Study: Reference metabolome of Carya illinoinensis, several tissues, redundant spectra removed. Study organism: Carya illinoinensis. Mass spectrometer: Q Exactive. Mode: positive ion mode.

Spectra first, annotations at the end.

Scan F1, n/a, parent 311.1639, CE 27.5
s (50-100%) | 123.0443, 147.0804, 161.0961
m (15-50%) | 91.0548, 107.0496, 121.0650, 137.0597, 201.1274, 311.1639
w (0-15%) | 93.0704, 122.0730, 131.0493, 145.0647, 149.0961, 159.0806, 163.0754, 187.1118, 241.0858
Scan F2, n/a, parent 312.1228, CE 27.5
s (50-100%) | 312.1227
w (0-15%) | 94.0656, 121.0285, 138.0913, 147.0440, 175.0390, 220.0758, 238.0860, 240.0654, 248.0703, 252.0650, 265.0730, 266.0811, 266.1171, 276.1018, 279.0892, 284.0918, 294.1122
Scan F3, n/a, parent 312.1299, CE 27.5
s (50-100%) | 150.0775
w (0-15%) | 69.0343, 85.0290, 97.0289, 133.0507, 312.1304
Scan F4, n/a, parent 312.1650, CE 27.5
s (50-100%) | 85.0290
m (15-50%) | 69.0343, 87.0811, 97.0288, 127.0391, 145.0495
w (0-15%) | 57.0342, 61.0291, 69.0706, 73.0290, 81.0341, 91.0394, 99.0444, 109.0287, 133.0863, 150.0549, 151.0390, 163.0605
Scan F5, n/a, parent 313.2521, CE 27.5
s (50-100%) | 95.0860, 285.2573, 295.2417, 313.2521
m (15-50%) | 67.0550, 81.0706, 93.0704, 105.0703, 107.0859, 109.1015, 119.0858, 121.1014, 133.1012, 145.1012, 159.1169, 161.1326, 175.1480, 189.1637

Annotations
F1 (311.1639): Ion formula C20H23O3+; adduct and structure open.
Assigned peaks: m/z 91.0548 C7H7+; m/z 93.0704 C7H9+; m/z 107.0496 C7H7O+; m/z 121.0650 C8H9O+; m/z 122.0730 C8H10O+•; m/z 123.0443 C7H7O2+; m/z 131.0493 C9H7O+; m/z 137.0597 C8H9O2+; m/z 145.0647 C10H9O+; m/z 147.0804 C10H11O+; m/z 149.0961 C10H13O+; m/z 159.0806 C11H11O+; m/z 161.0961 C11H13O+; m/z 163.0754 C10H11O2+; m/z 187.1118 C13H15O+; m/z 201.1274 C14H17O+; m/z 241.0858 C15H13O3+ (C5H10 lost); m/z 311.1639 precursor
F2 (312.1228): Ion formula C18H18NO4+; adduct and structure open. Estimated probability 0.98.
Assigned peaks: m/z 94.0656 C6H8N+; m/z 121.0285 C7H5O2+; m/z 138.0913 C8H12NO+; m/z 147.0440 C9H7O2+; m/z 175.0390 C10H7O3+; m/z 220.0758 C15H10NO+ (C3H8O3 lost); m/z 238.0860 C15H12NO2+ (C3H6O2 lost); m/z 240.0654 C14H10NO3+ (C4H8O lost); m/z 248.0703 C16H10NO2+ (C2H8O2 lost); m/z 252.0650 C15H10NO3+ (C3H8O lost); m/z 265.0730 C16H11NO3+•; m/z 266.0811 C16H12NO3+ (C2H6O lost); m/z 266.1171 C17H16NO2+ (CH2O2 lost); m/z 276.1018 C18H14NO2+ (2 H2O lost); m/z 279.0892 C17H13NO3+•; m/z 284.0918 C16H14NO4+ (C2H4 lost); m/z 294.1122 C18H16NO3+ (H2O lost); m/z 312.1227 precursor
F3 (312.1299): C12H18N5O5+; most likely C12H17N5O5 as [M+H]+. No structure assigned.
Assigned peaks: m/z 150.0775 C6H8N5+; m/z 312.1304 precursor
F4 (312.1650): C12H26NO8+; most likely C12H22O8 as [M+NH4]+. No structure assigned.
Assigned peaks: m/z 61.0291 C2H5O2+; m/z 69.0343 C4H5O+; m/z 69.0706 C5H9+; m/z 73.0290 C3H5O2+; m/z 81.0341 C5H5O+; m/z 85.0290 C4H5O2+; m/z 87.0811 C5H11O+; m/z 91.0394 C3H7O3+; m/z 97.0288 C5H5O2+; m/z 99.0444 C5H7O2+; m/z 109.0287 C6H5O2+; m/z 127.0391 C6H7O3+; m/z 145.0495 C6H9O4+; m/z 151.0390 C8H7O3+; m/z 163.0605 C6H11O5+
F5 (313.2521): Ion formula C22H33O+; adduct and structure open. Class: Steroids and steroid derivatives.
Assigned peaks: m/z 67.0550 C5H7+; m/z 81.0706 C6H9+; m/z 93.0704 C7H9+; m/z 95.0860 C7H11+; m/z 105.0703 C8H9+; m/z 107.0859 C8H11+; m/z 109.1015 C8H13+; m/z 119.0858 C9H11+; m/z 121.1014 C9H13+; m/z 133.1012 C10H13+; m/z 145.1012 C11H13+; m/z 159.1169 C12H15+; m/z 161.1326 C12H17+; m/z 175.1480 C13H19+; m/z 189.1637 C14H21+; m/z 285.2573 C21H33+ (CO lost); m/z 295.2417 C22H31+ (H2O lost); m/z 313.2521 precursor
